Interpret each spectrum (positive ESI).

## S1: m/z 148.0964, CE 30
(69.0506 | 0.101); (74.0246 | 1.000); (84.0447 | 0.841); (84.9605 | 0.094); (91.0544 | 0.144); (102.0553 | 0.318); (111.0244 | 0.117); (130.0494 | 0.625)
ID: Composition C6H14NO3+; not identified further. Likely class: Carboxylic acids and derivatives. Retention 97 s.
Annotated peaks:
102.0553 C4H8NO2+
84.0447 C4H6NO+
74.0246 C2H4NO2+

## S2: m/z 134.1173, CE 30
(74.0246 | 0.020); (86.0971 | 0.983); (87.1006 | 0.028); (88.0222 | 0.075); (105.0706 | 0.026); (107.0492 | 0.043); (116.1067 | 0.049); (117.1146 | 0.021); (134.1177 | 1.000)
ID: Composition C6H16NO2+; not identified further. Retention 98 s.
Annotated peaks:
134.1177 C6H16NO2+ precursor
116.1067 C6H14NO+
86.0971 C5H12N+

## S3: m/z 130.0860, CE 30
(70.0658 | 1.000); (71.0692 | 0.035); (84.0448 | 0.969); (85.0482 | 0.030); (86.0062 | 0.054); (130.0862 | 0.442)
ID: Composition C6H12NO2+; not identified further. Possibly formed in the source. Retention 100 s.
Annotated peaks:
130.0862 C6H12NO2+ precursor
84.0448 C4H6NO+
70.0658 C4H8N+

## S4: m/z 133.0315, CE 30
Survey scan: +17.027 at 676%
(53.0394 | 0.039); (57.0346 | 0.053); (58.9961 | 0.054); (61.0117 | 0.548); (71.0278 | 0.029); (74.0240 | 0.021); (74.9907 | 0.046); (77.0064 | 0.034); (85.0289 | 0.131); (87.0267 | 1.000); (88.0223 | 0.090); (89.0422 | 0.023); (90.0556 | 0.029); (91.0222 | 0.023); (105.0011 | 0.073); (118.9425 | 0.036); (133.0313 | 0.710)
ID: Likely formula C5H8O2S ([M+H]+, ion C5H9O2S+). Retention 104 s.
Structure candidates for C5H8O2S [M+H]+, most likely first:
3-methylsulfanyloxolan-2-one, CSC1CCOC1=O (42%)
none of these (58%)
Annotated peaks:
133.0313 C5H9O2S+ precursor
105.0011 C3H5O2S+
87.0267 C4H7S+
85.0289 C4H5O2+
74.9907 C2H3OS+
61.0117 C2H5S+
58.9961 C2H3S+
57.0346 C3H5O+

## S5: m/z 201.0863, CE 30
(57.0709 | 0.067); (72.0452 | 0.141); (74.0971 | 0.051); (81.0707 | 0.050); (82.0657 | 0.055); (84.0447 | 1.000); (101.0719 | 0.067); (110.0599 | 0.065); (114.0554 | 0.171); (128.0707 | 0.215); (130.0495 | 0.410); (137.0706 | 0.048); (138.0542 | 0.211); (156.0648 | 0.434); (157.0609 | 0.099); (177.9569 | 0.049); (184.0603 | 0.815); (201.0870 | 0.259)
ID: Composition C8H13N2O4+; not identified further. Likely class: Carboxylic acids and derivatives. Retention 107 s.
Annotated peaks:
201.0870 C8H13N2O4+ precursor
184.0603 C8H10NO4+
157.0609 C6H9N2O3+
137.0706 C7H9N2O+
130.0495 C5H8NO3+
128.0707 C6H10NO2+
114.0554 C5H8NO2+
110.0599 C6H8NO+
101.0719 C4H9N2O+
84.0447 C4H6NO+
82.0657 C5H8N+
81.0707 C6H9+
72.0452 C3H6NO+
57.0709 C4H9+

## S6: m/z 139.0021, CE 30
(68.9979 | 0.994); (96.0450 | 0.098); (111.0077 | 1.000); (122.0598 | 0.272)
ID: Composition C6H3O4+; not identified further. Possibly formed in the source. Retention 108 s.
Annotated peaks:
111.0077 C5H3O3+
68.9979 C3HO2+

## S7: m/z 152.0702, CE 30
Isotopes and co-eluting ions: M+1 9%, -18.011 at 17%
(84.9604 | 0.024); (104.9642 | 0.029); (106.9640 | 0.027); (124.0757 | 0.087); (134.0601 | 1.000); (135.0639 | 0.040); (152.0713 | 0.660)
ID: Composition C8H10NO2+; not identified further. Retention 113 s.
Annotated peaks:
152.0713 C8H10NO2+ precursor
134.0601 C8H8NO+
124.0757 C7H10NO+

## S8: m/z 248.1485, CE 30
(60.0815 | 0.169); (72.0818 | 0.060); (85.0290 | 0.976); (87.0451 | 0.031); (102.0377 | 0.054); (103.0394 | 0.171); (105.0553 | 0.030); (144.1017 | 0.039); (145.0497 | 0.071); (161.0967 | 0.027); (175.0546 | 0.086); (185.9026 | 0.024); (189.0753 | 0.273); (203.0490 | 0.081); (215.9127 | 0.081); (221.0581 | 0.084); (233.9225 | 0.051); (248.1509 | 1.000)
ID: Lipid: CAR 4:0;O (C11H21NO5, [M+H]+). Retention 113 s.
Annotated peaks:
248.1509 C11H22NO5+ precursor
145.0497 C6H9O4+
103.0394 C4H7O3+
85.0290 C4H5O2+
72.0818 C4H10N+
60.0815 C3H10N+

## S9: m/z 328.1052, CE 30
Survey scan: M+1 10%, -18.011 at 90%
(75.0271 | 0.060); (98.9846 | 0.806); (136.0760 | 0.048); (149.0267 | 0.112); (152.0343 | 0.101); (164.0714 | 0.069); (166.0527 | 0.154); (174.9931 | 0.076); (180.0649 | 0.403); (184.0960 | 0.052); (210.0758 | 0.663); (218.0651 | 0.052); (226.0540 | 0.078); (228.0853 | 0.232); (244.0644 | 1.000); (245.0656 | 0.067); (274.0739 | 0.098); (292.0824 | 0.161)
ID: Likely formula C11H21NO8S ([M+H]+, ion C11H22NO8S+). Retention 113 s.
Structure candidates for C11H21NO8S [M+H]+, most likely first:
CS(=O)CCC(NCC(=O)C(O)C(O)C(O)CO)C(=O)O (in silico) (13%)
none of these (87%)
Annotated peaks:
244.0644 C10H14NO4S+
226.0540 C10H12NO3S+
210.0758 C10H12NO4+
164.0714 C9H10NO2+
152.0343 C7H6NO3+
149.0267 C5H9O3S+
136.0760 C8H10NO+
75.0271 C3H7S+

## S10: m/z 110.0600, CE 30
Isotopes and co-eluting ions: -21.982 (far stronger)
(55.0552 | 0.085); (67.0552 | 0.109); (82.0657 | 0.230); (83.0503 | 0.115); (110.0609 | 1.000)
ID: Composition C6H8NO+; not identified further. Retention 114 s.
Annotated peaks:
110.0609 C6H8NO+ precursor
83.0503 C5H7O+
82.0657 C5H8N+
67.0552 C5H7+
55.0552 C4H7+

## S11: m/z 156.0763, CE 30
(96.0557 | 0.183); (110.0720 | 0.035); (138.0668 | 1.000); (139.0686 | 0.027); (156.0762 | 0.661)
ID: Likely formula C6H9N3O2 ([M+H]+, ion C6H10N3O2+). Retention 115 s.
Structure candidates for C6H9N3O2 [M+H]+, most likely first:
3-(2-amino-1H-imidazol-5-yl)propanoic acid, Nc1ncc(CCC(=O)O)[nH]1 (23%)
none of these (77%)
Annotated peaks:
156.0762 C6H10N3O2+ precursor
138.0668 C6H8N3O+
96.0557 C4H6N3+

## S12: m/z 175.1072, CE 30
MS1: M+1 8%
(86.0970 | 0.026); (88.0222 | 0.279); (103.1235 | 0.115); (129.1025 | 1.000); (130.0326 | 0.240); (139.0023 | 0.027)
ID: Composition C7H15N2O3+; not identified further. Likely class: Carboxylic acids and derivatives. Retention 118 s.
Structure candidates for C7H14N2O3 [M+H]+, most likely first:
Gly-Val, CC(C)C(NC(=O)CN)C(=O)O (7%)
2-[(4-amino-4-oxobutan-2-yl)amino]propanoic acid, CC(CC(N)=O)NC(C)C(=O)O (4%)
none of these (89%)
Annotated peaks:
129.1025 C6H13N2O+
103.1235 C5H15N2+

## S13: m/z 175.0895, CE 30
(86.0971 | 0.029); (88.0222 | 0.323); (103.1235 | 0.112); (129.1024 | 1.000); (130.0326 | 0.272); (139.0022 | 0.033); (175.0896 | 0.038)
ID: Composition C7H15N2OS+; not identified further. Retention 119 s.
Structure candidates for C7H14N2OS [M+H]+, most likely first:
N,N-dimethylmorpholine-4-carbothioamide, CN(C)C(=S)N1CCOCC1 (6%)
S-(2-aminoethyl) pyrrolidine-2-carbothioate, NCCSC(=O)C1CCCN1 (4%)
none of these (90%)
Annotated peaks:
175.0896 C7H15N2OS+ precursor
130.0326 C5H8NOS+
129.1024 C6H13N2O+
103.1235 C5H15N2+
88.0222 C3H6NS+

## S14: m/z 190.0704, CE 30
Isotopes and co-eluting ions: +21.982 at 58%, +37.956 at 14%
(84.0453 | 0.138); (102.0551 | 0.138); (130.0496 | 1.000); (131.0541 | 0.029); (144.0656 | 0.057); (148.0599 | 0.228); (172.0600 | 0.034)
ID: Composition C7H12NO5+; not identified further. Possibly formed in the source. Retention 122 s.
Annotated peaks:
148.0599 C5H10NO4+
144.0656 C6H10NO3+
130.0496 C5H8NO3+
102.0551 C4H8NO2+
84.0453 C4H6NO+

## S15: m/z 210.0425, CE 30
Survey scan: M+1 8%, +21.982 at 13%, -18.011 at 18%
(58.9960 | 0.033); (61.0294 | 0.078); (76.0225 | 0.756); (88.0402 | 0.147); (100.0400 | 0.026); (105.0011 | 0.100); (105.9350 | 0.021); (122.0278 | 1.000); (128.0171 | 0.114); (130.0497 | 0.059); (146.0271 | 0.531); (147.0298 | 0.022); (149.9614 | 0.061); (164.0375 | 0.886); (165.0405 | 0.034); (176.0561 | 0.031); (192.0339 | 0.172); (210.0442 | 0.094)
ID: Likely formula C6H11NO5S ([M+H]+, ion C6H12NO5S+). Likely class: Carboxylic acids and derivatives. Retention 129 s.
Structure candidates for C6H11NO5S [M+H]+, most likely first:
2-(2,3-dihydroxypropanoylamino)-3-sulfanylpropanoic acid, O=C(NC(CS)C(=O)O)C(O)CO (in silico) (16%)
2-amino-3-(2,3-dihydroxypropanoylsulfanyl)propanoic acid, NC(CSC(=O)C(O)CO)C(=O)O (4%)
(2-amino-3-sulfanylpropanoyl) 2,3-dihydroxypropanoate, NC(CS)C(=O)OC(=O)C(O)CO (4%)
none of these (76%)
Annotated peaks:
210.0442 C6H12NO5S+ precursor
192.0339 C6H10NO4S+
164.0375 C5H10NO3S+
146.0271 C5H8NO2S+
130.0497 C5H8NO3+
128.0171 C5H6NOS+
122.0278 C3H8NO2S+
105.0011 C3H5O2S+
88.0402 C3H6NO2+
76.0225 C2H6NS+
61.0294 C2H5O2+

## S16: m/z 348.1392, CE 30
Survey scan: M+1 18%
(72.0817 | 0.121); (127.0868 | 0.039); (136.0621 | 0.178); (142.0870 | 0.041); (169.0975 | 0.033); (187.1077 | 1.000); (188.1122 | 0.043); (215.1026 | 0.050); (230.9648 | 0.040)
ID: Likely formula C13H21N3O8 ([M+H]+, ion C13H22N3O8+). Retention 129 s.
Structure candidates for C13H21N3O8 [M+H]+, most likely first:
Asp-Val-Asp, CC(C)C(NC(=O)C(N)CC(=O)O)C(=O)NC(CC(=O)O)C(=O)O (44%)
none of these (56%)
Annotated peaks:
215.1026 C9H15N2O4+
187.1077 C8H15N2O3+
142.0870 C7H12NO2+
72.0817 C4H10N+

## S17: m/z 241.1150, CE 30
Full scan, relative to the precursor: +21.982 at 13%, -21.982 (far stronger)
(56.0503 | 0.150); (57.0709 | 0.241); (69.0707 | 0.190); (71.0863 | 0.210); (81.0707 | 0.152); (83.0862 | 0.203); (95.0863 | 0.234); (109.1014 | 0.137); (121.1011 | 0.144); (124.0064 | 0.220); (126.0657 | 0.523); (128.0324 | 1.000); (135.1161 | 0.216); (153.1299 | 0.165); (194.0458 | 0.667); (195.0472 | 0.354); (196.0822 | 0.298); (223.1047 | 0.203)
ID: Likely formula C9H18N2O4 ([M+Na]+, ion C9H18N2NaO4+). Likely class: Carboxylic acids and derivatives. This ion alone may not settle the call. Retention 129 s.
Annotated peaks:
128.0324 C3H7NNaO3+
121.1011 C9H13+
109.1014 C8H13+
95.0863 C7H11+
83.0862 C6H11+
81.0707 C6H9+
71.0863 C5H11+
69.0707 C5H9+
57.0709 C4H9+
56.0503 C3H6N+

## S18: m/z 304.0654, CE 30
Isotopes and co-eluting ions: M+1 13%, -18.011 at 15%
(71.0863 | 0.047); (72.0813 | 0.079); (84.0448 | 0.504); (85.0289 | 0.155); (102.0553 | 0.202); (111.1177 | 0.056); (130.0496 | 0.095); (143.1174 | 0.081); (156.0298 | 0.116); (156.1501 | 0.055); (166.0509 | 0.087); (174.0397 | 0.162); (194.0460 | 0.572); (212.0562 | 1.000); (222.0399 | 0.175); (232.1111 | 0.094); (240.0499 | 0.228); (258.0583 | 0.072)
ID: Composition C11H14NO9+; not identified further. Likely class: Carboxylic acids and derivatives. Retention 131 s.
Structure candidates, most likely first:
O=C(O)CCC(C(=O)O)N1C(=O)CC(O)(CC(=O)O)C1=O as [M+H]+ (17%)
O=C(O)CCC(NC(=O)CC(O)(CC(=O)O)C(=O)O)C(=O)O as [M+H-H2O]+ (7%)
none of these (76%)
Annotated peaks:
222.0399 C10H8NO5+
212.0562 C9H10NO5+
194.0460 C9H8NO4+
174.0397 C6H8NO5+
166.0509 C8H8NO3+
156.0298 C6H6NO4+
130.0496 C5H8NO3+
102.0553 C4H8NO2+
85.0289 C4H5O2+
84.0448 C4H6NO+
72.0813 C4H10N+
71.0863 C5H11+

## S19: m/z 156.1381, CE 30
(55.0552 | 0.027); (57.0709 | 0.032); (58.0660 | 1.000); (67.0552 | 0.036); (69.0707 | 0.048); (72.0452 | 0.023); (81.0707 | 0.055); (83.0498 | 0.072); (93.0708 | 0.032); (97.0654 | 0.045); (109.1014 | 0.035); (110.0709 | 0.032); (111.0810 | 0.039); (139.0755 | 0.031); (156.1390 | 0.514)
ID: Composition C9H18NO+; not identified further. Retention 138 s.
Structure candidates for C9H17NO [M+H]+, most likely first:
Triacetonamine, CC1(C)CC(=O)CC(C)(C)N1 (36%)
none of these (64%)
Annotated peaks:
156.1390 C9H18NO+ precursor
97.0654 C6H9O+
83.0498 C5H7O+
81.0707 C6H9+
69.0707 C5H9+
58.0660 C3H8N+

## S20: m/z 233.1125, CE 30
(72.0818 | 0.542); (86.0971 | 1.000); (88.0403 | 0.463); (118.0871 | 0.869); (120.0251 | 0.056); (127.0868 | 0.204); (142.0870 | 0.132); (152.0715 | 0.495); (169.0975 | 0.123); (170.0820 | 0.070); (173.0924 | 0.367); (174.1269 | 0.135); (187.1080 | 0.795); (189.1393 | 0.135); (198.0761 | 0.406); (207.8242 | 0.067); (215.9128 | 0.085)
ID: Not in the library, but it fragments like aspartylleucine (CC(C)CC(NC(=O)C(N)CC(=O)O)C(=O)O) offset by -14.0157 = -CH2. That gives C9H16N2O5 ([M+H]+). The formula is firmer than the structure. Retention 146 s.
Annotated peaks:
198.0761 C9H12NO4+
187.1080 C8H15N2O3+
173.0924 C7H13N2O3+
170.0820 C8H12NO3+
169.0975 C8H13N2O2+
152.0715 C8H10NO2+
142.0870 C7H12NO2+
127.0868 C6H11N2O+
118.0871 C5H12NO2+
88.0403 C3H6NO2+
86.0971 C5H12N+
72.0818 C4H10N+

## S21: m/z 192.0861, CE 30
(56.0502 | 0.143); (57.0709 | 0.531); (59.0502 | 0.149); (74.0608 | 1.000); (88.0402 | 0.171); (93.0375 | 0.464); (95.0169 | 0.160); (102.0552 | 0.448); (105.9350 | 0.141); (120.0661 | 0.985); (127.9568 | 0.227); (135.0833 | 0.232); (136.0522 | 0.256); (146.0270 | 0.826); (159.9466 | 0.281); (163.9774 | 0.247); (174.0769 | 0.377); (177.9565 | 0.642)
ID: Likely formula C7H13NO5 ([M+H]+, ion C7H14NO5+). Likely class: Carboxylic acids and derivatives. Retention 157 s.
Structure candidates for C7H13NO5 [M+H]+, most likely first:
N-lactoylthreonine, CC(O)C(=O)NC(C(=O)O)C(C)O (10%)
CC(O)C(NC(=O)CCO)C(=O)O (in silico) (4%)
none of these (86%)
Annotated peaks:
174.0769 C7H12NO4+
120.0661 C4H10NO3+
102.0552 C4H8NO2+
88.0402 C3H6NO2+
74.0608 C3H8NO+
59.0502 C3H7O+
57.0709 C4H9+
56.0502 C3H6N+

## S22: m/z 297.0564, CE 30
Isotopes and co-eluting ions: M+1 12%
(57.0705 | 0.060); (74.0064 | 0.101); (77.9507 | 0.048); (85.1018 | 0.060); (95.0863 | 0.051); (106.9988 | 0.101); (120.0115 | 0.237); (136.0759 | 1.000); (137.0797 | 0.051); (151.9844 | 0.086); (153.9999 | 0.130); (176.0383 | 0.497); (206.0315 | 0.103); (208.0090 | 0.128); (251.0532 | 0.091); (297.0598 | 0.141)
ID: Likely formula C9H16N2O5S2 ([M+H]+, ion C9H17N2O5S2+). Likely class: Carboxylic acids and derivatives. Retention 159 s.
Annotated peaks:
297.0598 C9H17N2O5S2+ precursor
251.0532 C8H15N2O3S2+
206.0315 C7H12NO2S2+
176.0383 C6H10NO3S+
153.9999 C3H8NO2S2+
151.9844 C3H6NO2S2+
136.0759 C8H10NO+
120.0115 C3H6NO2S+
95.0863 C7H11+
85.1018 C6H13+
74.0064 C2H4NS+
57.0705 C4H9+

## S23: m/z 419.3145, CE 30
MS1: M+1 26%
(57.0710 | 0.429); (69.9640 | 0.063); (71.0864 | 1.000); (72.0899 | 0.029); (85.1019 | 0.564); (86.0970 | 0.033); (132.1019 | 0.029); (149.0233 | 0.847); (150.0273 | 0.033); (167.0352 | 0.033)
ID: No confident match or formula. Retention 167 s.

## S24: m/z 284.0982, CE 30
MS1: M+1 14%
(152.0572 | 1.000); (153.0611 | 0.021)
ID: Composition C10H14N5O5+; not identified further. Retention 172 s.
Structure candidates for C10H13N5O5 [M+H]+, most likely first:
Guanosine, Nc1nc2c(ncn2C2OC(CO)C(O)C2O)c(=O)[nH]1 (36%)
Crotonoside, Nc1nc(O)nc2c1ncn2C1OC(CO)C(O)C1O (5%)
none of these (59%)
Annotated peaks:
152.0572 C5H6N5O+

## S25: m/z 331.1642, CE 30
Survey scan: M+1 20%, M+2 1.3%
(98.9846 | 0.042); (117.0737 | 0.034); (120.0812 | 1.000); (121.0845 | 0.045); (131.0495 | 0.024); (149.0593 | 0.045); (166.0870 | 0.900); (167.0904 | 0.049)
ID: Composition C18H23N2O4+; not identified further. Likely class: Carboxylic acids and derivatives. Retention 238 s.
Annotated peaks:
166.0870 C9H12NO2+
149.0593 C9H9O2+
120.0812 C8H10N+

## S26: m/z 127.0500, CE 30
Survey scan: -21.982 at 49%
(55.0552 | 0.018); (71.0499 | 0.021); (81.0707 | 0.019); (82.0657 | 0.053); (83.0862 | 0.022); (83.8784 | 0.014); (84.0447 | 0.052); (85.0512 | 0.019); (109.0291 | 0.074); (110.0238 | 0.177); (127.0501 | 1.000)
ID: Likely formula C5H6N2O2 ([M+H]+, ion C5H7N2O2+). Retention 241 s.
Structure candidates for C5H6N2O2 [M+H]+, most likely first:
Thymine, Cc1cnc(O)nc1O (22%)
6-methyl-1H-pyrimidine-2,4-dione, Cc1cc(=O)[nH]c(=O)[nH]1 (8%)
1,5-dihydro-1,3-diazepine-2,4-dione, O=C1CC=CNC(=O)N1 (4%)
none of these (66%)
Annotated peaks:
127.0501 C5H7N2O2+ precursor
110.0238 C5H4NO2+
84.0447 C4H6NO+
71.0499 C4H7O+
55.0552 C4H7+

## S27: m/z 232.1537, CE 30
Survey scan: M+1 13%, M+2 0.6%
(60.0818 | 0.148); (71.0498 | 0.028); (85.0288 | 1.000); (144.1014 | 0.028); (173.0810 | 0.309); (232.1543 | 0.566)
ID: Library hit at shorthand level: CAR 4:0 | C11H21NO4 | [M+H]+. Retention 258 s.
Annotated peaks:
232.1543 C11H22NO4+ precursor
173.0810 C8H13O4+
85.0288 C4H5O2+
71.0498 C4H7O+
60.0818 C3H10N+

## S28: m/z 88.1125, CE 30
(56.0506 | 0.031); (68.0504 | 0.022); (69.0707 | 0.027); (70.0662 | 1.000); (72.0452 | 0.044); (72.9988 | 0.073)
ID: Unknown. Retention 265 s.

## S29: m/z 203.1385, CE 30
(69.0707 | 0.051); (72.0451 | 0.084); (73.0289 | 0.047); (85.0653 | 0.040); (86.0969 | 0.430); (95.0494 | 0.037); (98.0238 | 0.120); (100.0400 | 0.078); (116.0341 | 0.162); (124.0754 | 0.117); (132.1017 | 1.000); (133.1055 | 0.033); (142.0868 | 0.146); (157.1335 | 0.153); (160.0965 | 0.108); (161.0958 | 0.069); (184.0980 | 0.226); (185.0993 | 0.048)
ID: Likely formula C9H18N2O3 ([M+H]+, ion C9H19N2O3+). Retention 269 s.
Structure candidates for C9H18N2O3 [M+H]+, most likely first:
Ala-Leu, CC(C)CC(NC(=O)C(C)N)C(=O)O (30%)
Ala-Ile, CCC(C)C(NC(=O)C(C)N)C(=O)O (12%)
H-Beta-Ala-Leu-OH, CC(C)CC(NC(=O)CCN)C(=O)O (4%)
none of these (54%)
Annotated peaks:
160.0965 C7H14NO3+
157.1335 C8H17N2O+
142.0868 C7H12NO2+
132.1017 C6H14NO2+
124.0754 C7H10NO+
116.0341 C4H6NO3+
100.0400 C4H6NO2+
98.0238 C4H4NO2+
86.0969 C5H12N+
73.0289 C3H5O2+
72.0451 C3H6NO+
69.0707 C5H9+

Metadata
Organism: Homo sapiens
MS platform: Agilent 6545 QTOF
Extract: 80% methanol
Material: breast cancer cells
Genotype: KDM2B knockdown (shKDM2B)
Strain: MDA-MB-231
Sample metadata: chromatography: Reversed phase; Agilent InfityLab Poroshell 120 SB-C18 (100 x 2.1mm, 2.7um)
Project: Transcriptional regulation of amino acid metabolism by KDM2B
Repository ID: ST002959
